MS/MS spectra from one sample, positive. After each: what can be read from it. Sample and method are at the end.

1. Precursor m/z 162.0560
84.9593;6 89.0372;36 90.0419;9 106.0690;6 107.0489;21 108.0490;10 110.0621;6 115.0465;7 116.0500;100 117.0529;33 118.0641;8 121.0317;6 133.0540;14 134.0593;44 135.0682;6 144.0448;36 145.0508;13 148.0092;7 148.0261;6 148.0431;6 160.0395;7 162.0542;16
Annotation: Composition C9H8NO2+; not identified further. Eluted at 1.7 min.
Fragment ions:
162.0542: C9H8NO2+ precursor
144.0448: C9H6NO+ loss of H2O
134.0593: C8H8NO+ loss of CO
118.0641: C8H8N+ loss of CO2
116.0500: C8H6N+ loss of CH2O2
107.0489: C7H7O+ loss of C2HNO
89.0372: C7H5+ loss of C2H3NO2

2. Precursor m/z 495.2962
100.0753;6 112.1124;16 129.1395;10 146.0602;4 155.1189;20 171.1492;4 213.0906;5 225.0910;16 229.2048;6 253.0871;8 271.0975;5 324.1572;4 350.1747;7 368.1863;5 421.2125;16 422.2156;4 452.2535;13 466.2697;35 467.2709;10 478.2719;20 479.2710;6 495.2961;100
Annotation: Ion C28H39N4O4+, likely [M+H]+ of C28H38N4O4; structure open. Class: Macrolactams. Eluted at 1.9 min.
Chance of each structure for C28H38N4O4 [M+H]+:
O=C1CC2NCCCNCCCCN(CCCN1)C(=O)CCc1ccc(O)c(c1)Oc1ccc2cc1 (in silico) (0.18)
none of these (0.82)
Fragment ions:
495.2961: C28H39N4O4+ precursor
479.2710: C27H35N4O4+ loss of CH4
478.2719: C28H36N3O4+ loss of NH3
466.2697: C27H36N3O4+ loss of CH3N
452.2535: C26H34N3O4+ loss of C2H5N
421.2125: C25H29N2O4+ loss of C3H10N2
368.1863: C22H26NO4+
350.1747: C22H24NO3+
324.1572: C20H22NO3+
253.0871: C16H13O3+
229.2048: C11H25N4O+
225.0910: C15H13O2+
213.0906: C14H13O2+
171.1492: C9H19N2O+
155.1189: C8H15N2O+
146.0602: C9H8NO+
129.1395: C7H17N2+
112.1124: C7H14N+
100.0753: C5H10NO+

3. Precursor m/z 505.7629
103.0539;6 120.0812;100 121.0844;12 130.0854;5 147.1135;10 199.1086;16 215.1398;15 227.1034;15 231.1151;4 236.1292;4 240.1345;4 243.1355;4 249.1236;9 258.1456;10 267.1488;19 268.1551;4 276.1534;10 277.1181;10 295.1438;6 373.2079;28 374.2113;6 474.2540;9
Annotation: Not annotated. Eluted at 2.0 min.

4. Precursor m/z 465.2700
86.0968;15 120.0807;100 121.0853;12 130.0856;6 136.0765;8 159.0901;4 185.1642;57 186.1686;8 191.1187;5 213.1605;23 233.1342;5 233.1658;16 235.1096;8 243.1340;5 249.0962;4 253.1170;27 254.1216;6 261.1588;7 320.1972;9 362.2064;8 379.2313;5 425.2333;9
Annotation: Ion C23H37N4O6+, likely [M+H]+ of C23H36N4O6; structure open. Eluted at 2.0 min.
Chance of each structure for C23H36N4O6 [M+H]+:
CC(C)CC(NC(=O)C(N)C(C)C)C(=O)NC(Cc1ccccc1)C(=O)NC(CO)C(=O)O (in silico) (0.13)
CCC(C)C(NC(=O)C(N)C(C)C)C(=O)NC(Cc1ccccc1)C(=O)NC(CO)C(=O)O (in silico) (0.05)
none of these (0.82)
Fragment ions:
379.2313: C19H31N4O4+ loss of C4H6O2
362.2064: C19H28N3O4+
320.1972: C17H26N3O3+
243.1340: C11H19N2O4+
235.1096: C12H15N2O3+
233.1658: C14H21N2O+
233.1342: C18H17+
213.1605: C11H21N2O2+
191.1187: C11H15N2O+
185.1642: C10H21N2O+
136.0765: C8H10NO+
130.0856: C6H12NO2+
120.0807: C8H10N+
86.0968: C5H12N+

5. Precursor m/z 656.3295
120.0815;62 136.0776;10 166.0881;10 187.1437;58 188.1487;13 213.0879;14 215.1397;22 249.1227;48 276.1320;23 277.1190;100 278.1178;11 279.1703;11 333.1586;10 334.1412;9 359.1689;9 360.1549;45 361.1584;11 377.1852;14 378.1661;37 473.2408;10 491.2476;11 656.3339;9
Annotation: Ion C33H46N5O9+, likely [M+H]+ of C33H45N5O9; structure open. Class: Carboxylic acids and derivatives. Eluted at 2.2 min.
Chance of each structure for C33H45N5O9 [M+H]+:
CCC(C)C(NC(=O)C(NC(=O)C(CCC(=O)O)NC(=O)C(N)Cc1ccccc1)C(C)O)C(=O)NC(Cc1ccccc1)C(=O)O (in silico) (0.12)
CC(C)CC(NC(=O)C(NC(=O)C(CCC(=O)O)NC(=O)C(N)Cc1ccccc1)C(C)O)C(=O)NC(Cc1ccccc1)C(=O)O (in silico) (0.07)
none of these (0.81)
Fragment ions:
656.3339: C33H46N5O9+ precursor
278.1178: C18H16NO2+
277.1190: C14H17N2O4+
215.1397: C10H19N2O3+
213.0879: C9H13N2O4+
187.1437: C9H19N2O2+
166.0881: C9H12NO2+
136.0776: C8H10NO+
120.0815: C8H10N+

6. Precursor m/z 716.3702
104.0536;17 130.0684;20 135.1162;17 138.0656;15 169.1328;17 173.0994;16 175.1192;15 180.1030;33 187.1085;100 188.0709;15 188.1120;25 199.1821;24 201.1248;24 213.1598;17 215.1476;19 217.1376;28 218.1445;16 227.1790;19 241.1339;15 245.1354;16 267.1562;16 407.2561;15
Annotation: No confident match or formula. Eluted at 2.2 min.

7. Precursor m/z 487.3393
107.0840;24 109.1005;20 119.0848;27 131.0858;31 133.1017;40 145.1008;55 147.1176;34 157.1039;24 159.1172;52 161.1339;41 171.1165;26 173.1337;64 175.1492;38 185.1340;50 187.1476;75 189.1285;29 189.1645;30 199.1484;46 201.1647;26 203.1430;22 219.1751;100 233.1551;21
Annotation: Tentative composition C30H47O5+. Eluted at 2.4 min.
Fragment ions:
233.1551: C15H21O2+
219.1751: C15H23O+
203.1430: C14H19O+
201.1647: C15H21+
199.1484: C15H19+
189.1645: C14H21+
189.1285: C13H17O+
187.1476: C14H19+
185.1340: C14H17+
175.1492: C13H19+
173.1337: C13H17+
171.1165: C13H15+
161.1339: C12H17+
159.1172: C12H15+
147.1176: C11H15+
145.1008: C11H13+
133.1017: C10H13+
131.0858: C10H11+
119.0848: C9H11+
109.1005: C8H13+
107.0840: C8H11+

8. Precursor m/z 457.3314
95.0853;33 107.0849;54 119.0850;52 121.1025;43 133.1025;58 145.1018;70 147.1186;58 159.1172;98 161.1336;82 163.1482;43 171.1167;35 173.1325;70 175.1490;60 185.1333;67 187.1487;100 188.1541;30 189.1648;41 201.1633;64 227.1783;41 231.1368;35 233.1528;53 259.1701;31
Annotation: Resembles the [M+H-H2O]+ spectrum of arjunic acid (CC1(C)CCC2(C(=O)O)CCC3(C)C(=CCC4C5(C)CC(O)C(O)C(C)(C)C5CCC43C)C2C1O, m/z 471.3469); the precursor differs by -CH2. (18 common, 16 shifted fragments) That gives C29H45O4+. The scaffold is a hypothesis. Eluted at 2.6 min.
Fragment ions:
233.1528: C15H21O2+
227.1783: C17H23+
201.1633: C15H21+
189.1648: C14H21+
187.1487: C14H19+
185.1333: C14H17+
175.1490: C13H19+
173.1325: C13H17+
171.1167: C13H15+
163.1482: C12H19+
161.1336: C12H17+
159.1172: C12H15+
147.1186: C11H15+
145.1018: C11H13+
133.1025: C10H13+
121.1025: C9H13+
119.0850: C9H11+
107.0849: C8H11+
95.0853: C7H11+

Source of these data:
Organism: Mus musculus
Instrument: impact
Material: feces
Genotype: ApoE knockout
Project: ApoE-Knockout Mice Hypoxia Antibiotics
MassIVE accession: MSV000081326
